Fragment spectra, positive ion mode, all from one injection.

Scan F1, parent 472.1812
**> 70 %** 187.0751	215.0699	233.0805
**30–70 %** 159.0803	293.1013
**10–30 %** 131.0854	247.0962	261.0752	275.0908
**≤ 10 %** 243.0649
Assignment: Likely formula C21H26O11 ([M+NH4]+, ion C21H30NO11+). Confidence 0.94. Retention 1.9 min.
Fragment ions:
293.1013 C15H17O6+ (loss of C6H13NO5)
275.0908 C15H15O5+ (loss of C6H15NO6)
261.0752 C14H13O5+
247.0962 C14H15O4+
243.0649 C14H11O4+
233.0805 C13H13O4+
215.0699 C13H11O3+
187.0751 C12H11O2+
159.0803 C11H11O+
131.0854 C10H11+

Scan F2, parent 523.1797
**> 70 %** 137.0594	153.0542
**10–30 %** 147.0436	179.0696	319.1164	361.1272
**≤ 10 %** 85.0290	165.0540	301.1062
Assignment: Likely formula C25H30O12 ([M+H]+, ion C25H31O12+). Confidence 0.96. Retention 1.9 min.
Fragment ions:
361.1272 C19H21O7+ (loss of C6H10O5)
319.1164 C17H19O6+
301.1062 C17H17O5+
179.0696 C10H11O3+
153.0542 C8H9O3+
147.0436 C9H7O2+
137.0594 C8H9O2+

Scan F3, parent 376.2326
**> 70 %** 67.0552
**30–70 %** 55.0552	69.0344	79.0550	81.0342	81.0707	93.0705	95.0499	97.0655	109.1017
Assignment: Likely formula C18H30O7 ([M+NH4]+, ion C18H34NO7+). Confidence 0.83. Retention 2.9 min.
Fragment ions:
109.1017 C8H13+
97.0655 C6H9O+
95.0499 C6H7O+
93.0705 C7H9+
81.0707 C6H9+
81.0342 C5H5O+
79.0550 C6H7+
69.0344 C4H5O+
67.0552 C5H7+
55.0552 C4H7+

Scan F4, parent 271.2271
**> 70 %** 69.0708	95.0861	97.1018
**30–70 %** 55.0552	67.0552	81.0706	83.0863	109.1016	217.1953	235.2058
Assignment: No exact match. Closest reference: FA 16:1 ([M+H]+ 255.2319), shifted by +15.9949 (+O). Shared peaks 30, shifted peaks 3. That gives C16H30O3 ([M+H]+). Likely change: an extra oxygen (hydroxylated or oxidized form). The link is tentative. Retention 2.8 min.
Fragment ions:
109.1016 C8H13+ (loss of C8H18O3)
97.1018 C7H13+ (loss of C9H18O3)
95.0861 C7H11+ (loss of C9H20O3)
83.0863 C6H11+ (loss of C10H20O3)
81.0706 C6H9+ (loss of C10H22O3)
69.0708 C5H9+
67.0552 C5H7+
55.0552 C4H7+

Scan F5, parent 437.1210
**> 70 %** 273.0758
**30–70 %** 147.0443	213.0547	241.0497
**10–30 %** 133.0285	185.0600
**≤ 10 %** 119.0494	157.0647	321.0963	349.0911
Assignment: The ion is C24H21O8+. Confidence 0.97. Retention 2.4 min.
Fragment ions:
349.0911 C17H17O8+ (loss of C7H4)
321.0963 C16H17O7+ (loss of C8H4O)
273.0758 C15H13O5+ (loss of C9H8O3)
241.0497 C14H9O4+ (loss of C10H12O4)
213.0547 C13H9O3+
185.0600 C12H9O2+
157.0647 C11H9O+
147.0443 C9H7O2+
133.0285 C8H5O2+
119.0494 C8H7O+

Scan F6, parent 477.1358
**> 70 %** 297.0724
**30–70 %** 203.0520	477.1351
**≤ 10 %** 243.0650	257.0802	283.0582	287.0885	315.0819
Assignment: Likely formula C21H26O11 ([M+Na]+, ion C21H26NaO11+). Confidence 0.99. Retention 1.9 min.
Fragment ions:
477.1351 C21H26NaO11+ precursor
297.0724 C15H14NaO5+ (loss of C6H12O6)
287.0885 C14H16NaO5+ (loss of C7H10O6)
243.0650 C14H11O4+
203.0520 C6H12NaO6+

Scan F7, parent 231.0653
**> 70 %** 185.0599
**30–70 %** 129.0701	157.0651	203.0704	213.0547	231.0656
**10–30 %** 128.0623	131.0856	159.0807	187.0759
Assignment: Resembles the [M+H-H2O]+ spectrum of Plumericin (CC=C1C(=O)OC23C=CC4C(C(=O)OC)=COC(OC12)C43, m/z 273.0757); the precursor differs by -C2H2O. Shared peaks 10, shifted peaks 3. That gives C13H11O4+. Treat the relationship as a lead only. Retention 2.4 min.
Fragment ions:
231.0656 C13H11O4+ precursor
213.0547 C13H9O3+ (loss of H2O)
203.0704 C12H11O3+ (loss of CO)
187.0759 C12H11O2+ (loss of CO2)
185.0599 C12H9O2+ (loss of CH2O2)
157.0651 C11H9O+ (loss of C2H2O3)
129.0701 C10H9+ (loss of C3H2O4)
128.0623 C10H8+•

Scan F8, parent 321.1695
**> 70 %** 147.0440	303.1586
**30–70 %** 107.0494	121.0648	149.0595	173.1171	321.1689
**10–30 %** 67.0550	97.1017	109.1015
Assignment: The ion is C18H25O5+. Confidence 1.00. Retention 2.7 min.
Fragment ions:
321.1689 C18H25O5+ precursor
303.1586 C18H23O4+ (loss of H2O)
173.1171 C9H17O3+ (loss of C9H8O2)
149.0595 C9H9O2+ (loss of C9H16O3)
147.0440 C9H7O2+ (loss of C9H18O3)
121.0648 C8H9O+
109.1015 C8H13+
107.0494 C7H7O+
97.1017 C7H13+
67.0550 C5H7+

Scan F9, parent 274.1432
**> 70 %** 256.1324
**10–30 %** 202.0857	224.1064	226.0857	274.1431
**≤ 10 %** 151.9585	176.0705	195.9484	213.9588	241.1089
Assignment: Likely formula C16H19NO3 ([M+H]+, ion C16H20NO3+). Confidence 0.96. Retention 2.8 min.
Chance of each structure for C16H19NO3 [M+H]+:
COc1c(C=CC(C)(C)O)c(=O)n(C)c2ccccc12, p=0.45
not listed, p=0.55
Fragment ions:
274.1431 C16H20NO3+ precursor
256.1324 C16H18NO2+ (loss of H2O)
226.0857 C14H12NO2+ (loss of C2H8O)
224.1064 C15H14NO+ (loss of CH6O2)
202.0857 C12H12NO2+ (loss of C4H8O)

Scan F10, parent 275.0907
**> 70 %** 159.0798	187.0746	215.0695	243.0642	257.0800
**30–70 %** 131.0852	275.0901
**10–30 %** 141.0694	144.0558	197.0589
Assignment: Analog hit: Plumericin | CC=C1C(=O)OC23C=CC4C(C(=O)OC)=COC(OC12)C43 | [M+H-H2O]+ | delta +2.0157 | +H2. 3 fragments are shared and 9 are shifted. That gives C15H15O5+. Treat the relationship as a lead only. Retention 1.9 min.
Fragment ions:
275.0901 C15H15O5+ precursor
257.0800 C15H13O4+ (loss of H2O)
243.0642 C14H11O4+ (loss of CH4O)
215.0695 C13H11O3+ (loss of C2H4O2)
187.0746 C12H11O2+ (loss of C3H4O3)
159.0798 C11H11O+ (loss of C4H4O4)
141.0694 C11H9+ (loss of C4H6O5)
131.0852 C10H11+ (loss of C5H4O5)

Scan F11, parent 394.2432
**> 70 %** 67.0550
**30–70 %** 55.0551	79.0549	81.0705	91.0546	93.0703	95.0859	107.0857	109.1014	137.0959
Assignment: Formula only (level 4): C18H32O8, [M+NH4]+. Retention 2.1 min.
Fragment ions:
137.0959 C9H13O+
109.1014 C8H13+
107.0857 C8H11+
95.0859 C7H11+
93.0703 C7H9+
91.0546 C7H7+
81.0705 C6H9+
79.0549 C6H7+
67.0550 C5H7+
55.0551 C4H7+

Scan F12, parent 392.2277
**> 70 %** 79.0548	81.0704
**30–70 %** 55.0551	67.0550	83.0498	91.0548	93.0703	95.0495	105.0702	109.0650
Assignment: Likely formula C18H30O8 ([M+NH4]+, ion C18H34NO8+). Confidence 0.95. Retention 2.6 min.
Fragment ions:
109.0650 C7H9O+
105.0702 C8H9+
95.0495 C6H7O+
93.0703 C7H9+
91.0548 C7H7+
83.0498 C5H7O+
81.0704 C6H9+
79.0548 C6H7+
67.0550 C5H7+
55.0551 C4H7+

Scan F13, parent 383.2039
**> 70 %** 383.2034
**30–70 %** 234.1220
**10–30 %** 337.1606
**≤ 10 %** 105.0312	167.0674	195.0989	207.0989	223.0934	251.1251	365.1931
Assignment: Likely formula C18H32O7 ([M+Na]+, ion C18H32NaO7+). Confidence 0.94. Retention 2.1 min.
Fragment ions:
383.2034 C18H32NaO7+ precursor
365.1931 C18H30NaO6+ (loss of H2O)
251.1251 C12H20NaO4+ (loss of C6H12O3)
223.0934 C10H16NaO4+ (loss of C8H16O3)
207.0989 C10H16NaO3+ (loss of C8H16O4)
195.0989 C9H16NaO3+ (loss of C9H16O4)
167.0674 C7H12NaO3+
105.0312 C5H6NaO+

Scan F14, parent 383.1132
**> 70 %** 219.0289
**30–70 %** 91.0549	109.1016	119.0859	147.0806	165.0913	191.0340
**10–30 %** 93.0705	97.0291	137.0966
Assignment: Likely formula C21H18O7 ([M+H]+, ion C21H19O7+). Confidence 0.91. Retention 2.3 min.
Chance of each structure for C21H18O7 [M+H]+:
CC(=CCOc1c2ccoc2c(O)c2oc(=O)ccc12)CC1C=C(C)C(=O)O1 (in silico), p=0.13
CC(=CCOc1c2occc2c(O)c2ccc(=O)oc12)CC1C=C(C)C(=O)O1 (in silico), p=0.08
not listed, p=0.79
Fragment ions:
219.0289 C11H7O5+ (loss of C10H12O2)
191.0340 C10H7O4+ (loss of C11H12O3)
165.0913 C10H13O2+
147.0806 C10H11O+
137.0966 C9H13O+
119.0859 C9H11+
97.0291 C5H5O2+
93.0705 C7H9+
91.0549 C7H7+

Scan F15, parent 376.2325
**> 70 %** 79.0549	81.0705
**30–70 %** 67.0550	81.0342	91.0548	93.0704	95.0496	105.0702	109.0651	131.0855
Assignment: Likely formula C18H30O7 ([M+NH4]+, ion C18H34NO7+). Confidence 0.95. Retention 2.5 min.
Fragment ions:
131.0855 C10H11+
109.0651 C7H9O+
105.0702 C8H9+
95.0496 C6H7O+
93.0704 C7H9+
91.0548 C7H7+
81.0705 C6H9+
81.0342 C5H5O+
79.0549 C6H7+
67.0550 C5H7+

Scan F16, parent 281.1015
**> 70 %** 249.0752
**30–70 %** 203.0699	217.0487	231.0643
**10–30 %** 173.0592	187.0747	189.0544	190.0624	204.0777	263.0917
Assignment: Likely formula C14H16O6 ([M+H]+, ion C14H17O6+). Confidence 0.72. Retention 1.8 min.
Fragment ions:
263.0917 C14H15O5+ (loss of H2O)
249.0752 C13H13O5+ (loss of CH4O)
231.0643 C13H11O4+ (loss of CH6O2)
217.0487 C12H9O4+ (loss of C2H8O2)
204.0777 C12H12O3+•
203.0699 C12H11O3+ (loss of C2H6O3)
190.0624 C11H10O3+•
189.0544 C11H9O3+ (loss of C3H8O3)
187.0747 C12H11O2+ (loss of C2H6O4)
173.0592 C11H9O2+ (loss of C3H8O4)

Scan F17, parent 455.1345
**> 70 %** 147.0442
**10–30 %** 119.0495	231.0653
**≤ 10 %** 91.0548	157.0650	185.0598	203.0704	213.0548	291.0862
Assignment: Level 3: related to the [M+H-H2O]+ ion of [4-acetyloxy-2,5-dihydroxy-6-(hydroxymethyl)oxan-3-yl] (E)-3-(4-hydroxyphenyl)prop-2-enoate, CC(=O)OC1C(O)C(CO)OC(O)C1OC(=O)C=Cc1ccc(O)cc1, with +C7H4O (+104.0262 Da). (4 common, 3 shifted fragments) Ion formula C24H23O9+. The formula is firmer than the structure. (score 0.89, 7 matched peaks). Retention 2.4 min.
Fragment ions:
291.0862 C15H15O6+ (loss of C9H8O3)
231.0653 C13H11O4+
213.0548 C13H9O3+
185.0598 C12H9O2+
157.0650 C11H9O+
147.0442 C9H7O2+
119.0495 C8H7O+
91.0548 C7H7+

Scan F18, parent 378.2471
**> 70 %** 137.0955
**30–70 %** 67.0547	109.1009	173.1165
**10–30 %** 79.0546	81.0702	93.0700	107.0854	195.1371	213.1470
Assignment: Likely formula C18H32O7 ([M+NH4]+, ion C18H36NO7+). Confidence 0.97. Retention 2.0 min.
Fragment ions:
137.0955 C9H13O+
109.1009 C8H13+
107.0854 C8H11+
93.0700 C7H9+
81.0702 C6H9+
79.0546 C6H7+
67.0547 C5H7+

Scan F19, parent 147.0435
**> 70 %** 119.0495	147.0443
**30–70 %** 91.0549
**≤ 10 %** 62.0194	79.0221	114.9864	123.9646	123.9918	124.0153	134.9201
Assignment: The ion is C9H7O2+. Confidence 1.00. Retention 2.5 min.
Fragment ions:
147.0443 C9H7O2+ precursor
119.0495 C8H7O+ (loss of CO)
91.0549 C7H7+ (loss of C2O2)

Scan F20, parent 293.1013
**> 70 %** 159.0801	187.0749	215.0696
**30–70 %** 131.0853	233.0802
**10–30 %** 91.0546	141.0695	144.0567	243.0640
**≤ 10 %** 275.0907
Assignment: The ion is C15H17O6+. Confidence 0.99. Retention 1.9 min.
Fragment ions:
275.0907 C15H15O5+ (loss of H2O)
233.0802 C13H13O4+ (loss of C2H4O2)
215.0696 C13H11O3+ (loss of C2H6O3)
187.0749 C12H11O2+ (loss of C3H6O4)
159.0801 C11H11O+ (loss of C4H6O5)
144.0567 C10H8O+•
141.0695 C11H9+ (loss of C4H8O6)
131.0853 C10H11+ (loss of C5H6O6)
91.0546 C7H7+

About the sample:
Source: Plumeria rubra
Instrument: Q Exactive
This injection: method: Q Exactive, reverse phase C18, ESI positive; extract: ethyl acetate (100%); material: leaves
Data set: sdiv ecometabolomics toydataset
